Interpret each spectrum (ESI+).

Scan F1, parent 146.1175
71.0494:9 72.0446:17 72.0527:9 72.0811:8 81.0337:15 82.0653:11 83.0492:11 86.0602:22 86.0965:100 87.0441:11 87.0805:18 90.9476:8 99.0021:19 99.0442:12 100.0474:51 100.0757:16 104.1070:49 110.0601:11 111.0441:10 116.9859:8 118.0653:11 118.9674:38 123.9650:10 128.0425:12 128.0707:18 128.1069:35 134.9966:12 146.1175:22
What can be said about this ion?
The ion is C7H16NO2+. Confidence 1.00. Observed at 5.5 min.

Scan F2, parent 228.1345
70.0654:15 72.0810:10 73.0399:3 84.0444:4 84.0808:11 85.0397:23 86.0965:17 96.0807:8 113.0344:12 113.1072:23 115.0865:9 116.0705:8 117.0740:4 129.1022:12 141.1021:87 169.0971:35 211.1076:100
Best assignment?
Likely formula C10H17N3O3 ([M+H]+, ion C10H18N3O3+). Likely class: Carboxylic acids and derivatives. Confidence 0.89. Observed at 7.4 min.
Candidates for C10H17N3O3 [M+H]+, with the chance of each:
- Cordycedipeptide A, CCC(C)C1NC(=O)C(CC(N)=O)NC1=O 39%
- CC(C)CC1NC(=O)C(CC(N)=O)NC1=O 20%
- other 41%

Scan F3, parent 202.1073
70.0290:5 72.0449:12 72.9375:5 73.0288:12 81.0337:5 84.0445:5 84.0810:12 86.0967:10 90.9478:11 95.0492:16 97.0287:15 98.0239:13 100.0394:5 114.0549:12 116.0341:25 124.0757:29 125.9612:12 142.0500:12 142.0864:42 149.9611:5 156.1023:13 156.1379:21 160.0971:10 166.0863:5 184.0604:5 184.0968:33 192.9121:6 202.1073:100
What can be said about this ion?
The ion is C9H16NO4+. Confidence 1.00. Observed at 7.0 min.

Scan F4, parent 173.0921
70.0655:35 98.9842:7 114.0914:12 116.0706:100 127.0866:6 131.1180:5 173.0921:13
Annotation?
The ion is C7H13N2O3+. Likely class: Carboxylic acids and derivatives. May be an in-source fragment. Confidence 1.00. Observed at 5.2 min.

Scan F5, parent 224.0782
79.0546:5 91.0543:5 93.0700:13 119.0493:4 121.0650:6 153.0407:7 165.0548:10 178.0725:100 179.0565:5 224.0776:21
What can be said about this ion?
Likely formula C8H9N5O3 ([M+H]+, ion C8H10N5O3+). Confidence 0.99. Observed at 5.6 min.
Candidates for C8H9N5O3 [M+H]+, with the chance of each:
- 2-[(6-oxo-1,7-dihydropurin-2-yl)amino]propanoic acid, CC(Nc1nc2nc[nH]c2c(=O)[nH]1)C(=O)O 49%
- N2-Carboxyethyl-guanine, O=C(O)CCNc1nc2nc[nH]c2c(=O)[nH]1 8%
- other 43%

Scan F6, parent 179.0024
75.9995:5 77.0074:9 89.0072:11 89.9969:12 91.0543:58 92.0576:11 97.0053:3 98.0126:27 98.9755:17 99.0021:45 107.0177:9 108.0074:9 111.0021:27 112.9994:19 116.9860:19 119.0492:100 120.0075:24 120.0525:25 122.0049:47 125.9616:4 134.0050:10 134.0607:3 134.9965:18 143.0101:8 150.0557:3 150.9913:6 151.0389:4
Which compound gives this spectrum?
Unassigned. Observed at 5.1 min.

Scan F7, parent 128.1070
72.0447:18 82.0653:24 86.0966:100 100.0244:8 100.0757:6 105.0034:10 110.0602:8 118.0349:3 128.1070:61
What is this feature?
The ion is C7H14NO+. May be an in-source fragment. Confidence 0.99. Observed at 6.2 min.

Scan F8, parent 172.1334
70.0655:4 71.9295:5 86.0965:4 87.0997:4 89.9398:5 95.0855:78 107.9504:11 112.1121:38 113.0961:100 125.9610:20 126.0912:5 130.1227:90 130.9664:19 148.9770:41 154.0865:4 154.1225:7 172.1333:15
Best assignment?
The ion is C9H18NO2+. Confidence 1.00. Observed at 7.4 min.

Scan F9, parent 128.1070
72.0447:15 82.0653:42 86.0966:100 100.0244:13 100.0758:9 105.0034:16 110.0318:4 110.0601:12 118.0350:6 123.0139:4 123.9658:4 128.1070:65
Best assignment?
The ion is C7H14NO+. Confidence 0.99. Observed at 5.7 min.

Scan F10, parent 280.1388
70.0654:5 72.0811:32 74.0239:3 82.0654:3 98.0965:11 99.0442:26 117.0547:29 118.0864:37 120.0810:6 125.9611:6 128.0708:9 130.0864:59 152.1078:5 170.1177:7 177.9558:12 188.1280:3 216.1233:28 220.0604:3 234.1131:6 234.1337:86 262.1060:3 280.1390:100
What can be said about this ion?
Likely formula C11H21NO7 ([M+H]+, ion C11H22NO7+). Likely class: Carboxylic acids and derivatives. Confidence 1.00. Observed at 5.6 min.

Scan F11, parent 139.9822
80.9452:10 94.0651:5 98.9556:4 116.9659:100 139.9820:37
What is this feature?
No confident match or formula. Observed at 7.1 min.

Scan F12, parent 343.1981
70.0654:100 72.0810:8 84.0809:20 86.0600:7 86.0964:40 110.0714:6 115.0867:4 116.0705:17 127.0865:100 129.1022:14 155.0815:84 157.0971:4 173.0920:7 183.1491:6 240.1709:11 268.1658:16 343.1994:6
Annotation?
Likely formula C15H26N4O5 ([M+H]+, ion C15H27N4O5+). Likely class: Polypeptides. Confidence 0.99. Observed at 7.2 min.

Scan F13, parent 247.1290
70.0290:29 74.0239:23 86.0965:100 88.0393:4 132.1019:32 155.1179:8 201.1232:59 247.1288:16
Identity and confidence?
Likely formula C10H18N2O5 ([M+H]+, ion C10H19N2O5+). Confidence 0.99. Observed at 7.4 min.
Candidates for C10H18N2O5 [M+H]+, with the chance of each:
- beta-Aspartylleucine, CC(C)CC(NC(=O)CC(N)C(=O)O)C(=O)O 43%
- Asp-Ile, CCC(C)C(NC(=O)C(N)CC(=O)O)C(=O)O 3%
- other 54%

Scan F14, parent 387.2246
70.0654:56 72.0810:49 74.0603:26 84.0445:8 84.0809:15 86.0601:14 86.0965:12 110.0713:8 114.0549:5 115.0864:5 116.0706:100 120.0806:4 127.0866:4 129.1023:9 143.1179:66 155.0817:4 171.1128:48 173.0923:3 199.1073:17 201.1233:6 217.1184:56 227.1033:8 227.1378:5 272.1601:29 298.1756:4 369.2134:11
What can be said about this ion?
Likely formula C17H30N4O6 ([M+H]+, ion C17H31N4O6+). Confidence 0.92. Observed at 7.2 min.
Candidates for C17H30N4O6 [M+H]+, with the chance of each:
- CCC(C)C(NC(=O)CN)C(=O)N1CCCC1C(=O)NC(C(=O)O)C(C)O (in silico) 7%
- CC(C)CC(NC(=O)CN)C(=O)N1CCCC1C(=O)NC(C(=O)O)C(C)O (in silico) 3%
- other 90%

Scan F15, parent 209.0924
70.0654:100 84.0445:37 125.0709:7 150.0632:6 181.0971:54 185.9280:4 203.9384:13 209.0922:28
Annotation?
The ion is C10H13N2O3+. Likely class: Carboxylic acids and derivatives. Confidence 0.99. Observed at 7.3 min.
Candidates, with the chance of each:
- Cyclo(Pro-Glu), O=C(O)CCC1NC(=O)C2CCCN2C1=O as [M+H-H2O]+ 50%
- 1,7-diazatricyclo[7.3.0.03,7]dodecane-2,6,8-trione, O=C1C2CCC(=O)N2C(=O)C2CCCN12 as [M+H]+ 8%
- other 42%

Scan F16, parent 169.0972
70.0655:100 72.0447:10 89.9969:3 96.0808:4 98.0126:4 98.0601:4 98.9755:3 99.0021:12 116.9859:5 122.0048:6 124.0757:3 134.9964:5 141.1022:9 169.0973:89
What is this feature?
Likely formula C8H12N2O2 ([M+H]+, ion C8H13N2O2+). Likely class: Carboxylic acids and derivatives. Confidence 0.96. Observed at 5.3 min.
Candidates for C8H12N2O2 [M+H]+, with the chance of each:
- Cyclo(-Ala-Pro), CC1N=C(O)C2CCCN2C1=O 49%
- other 51%

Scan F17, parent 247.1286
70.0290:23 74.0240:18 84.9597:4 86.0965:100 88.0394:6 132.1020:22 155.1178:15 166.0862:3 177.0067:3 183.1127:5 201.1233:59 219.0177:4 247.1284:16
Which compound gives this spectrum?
Likely formula C10H18N2O5 ([M+H]+, ion C10H19N2O5+). Confidence 0.98. Observed at 6.7 min.
Candidates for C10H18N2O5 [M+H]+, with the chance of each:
- beta-Aspartylleucine, CC(C)CC(NC(=O)CC(N)C(=O)O)C(=O)O 43%
- Asp-Ile, CCC(C)C(NC(=O)C(N)CC(=O)O)C(=O)O 3%
- other 54%

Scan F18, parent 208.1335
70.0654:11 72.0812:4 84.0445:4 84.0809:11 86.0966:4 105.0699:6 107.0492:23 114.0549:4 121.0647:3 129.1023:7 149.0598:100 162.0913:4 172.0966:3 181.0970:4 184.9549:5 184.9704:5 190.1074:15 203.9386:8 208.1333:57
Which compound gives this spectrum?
The ion is C12H18NO2+. Confidence 0.99. Observed at 7.3 min.
Candidates, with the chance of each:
- C[N+](C)(C)Cc1ccc(CC(=O)O)cc1 as [M]+ (in silico) 10%
- Phenylalanine betaine, C[N+](C)(C)C(Cc1ccccc1)C(=O)[O-] as [M]+ 5%
- other 85%

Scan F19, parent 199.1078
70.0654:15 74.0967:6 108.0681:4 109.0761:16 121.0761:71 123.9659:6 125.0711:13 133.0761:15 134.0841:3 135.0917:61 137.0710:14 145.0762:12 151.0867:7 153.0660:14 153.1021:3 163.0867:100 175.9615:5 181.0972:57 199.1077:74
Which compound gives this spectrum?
Likely formula C9H14N2O3 ([M+H]+, ion C9H15N2O3+). Likely class: Diazines. Confidence 0.98. Observed at 5.3 min.
Candidates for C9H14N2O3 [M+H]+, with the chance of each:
- 2-Methyl-3-(2',3',4'-trihydroxybutyl)pyrazine, Cc1nccnc1CC(O)C(O)CO 26%
- 4-(6-methylpyrazin-2-yl)butane-1,2,3-triol, Cc1cncc(CC(O)C(O)CO)n1 22%
- other 52%

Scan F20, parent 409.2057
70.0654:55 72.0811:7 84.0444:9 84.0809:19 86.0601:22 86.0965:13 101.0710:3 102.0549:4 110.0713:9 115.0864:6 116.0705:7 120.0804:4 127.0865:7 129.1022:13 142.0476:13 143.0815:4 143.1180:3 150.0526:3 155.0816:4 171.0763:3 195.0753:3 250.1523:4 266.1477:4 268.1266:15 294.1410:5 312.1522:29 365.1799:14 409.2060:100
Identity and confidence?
Likely formula C17H30N4O6 ([M+Na]+, ion C17H30N4NaO6+). Likely class: Polypeptides. Another ion of the same compound would help confirm this. Confidence 0.91. Observed at 7.3 min.

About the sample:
Organism or sample type: Penicillium
MS platform: Q Exactive
Material: fungal Filtrate
Method: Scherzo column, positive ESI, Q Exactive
Extract: methanol-water (1:1)
Project: Tomato Endophyte Positive Mode
Accession: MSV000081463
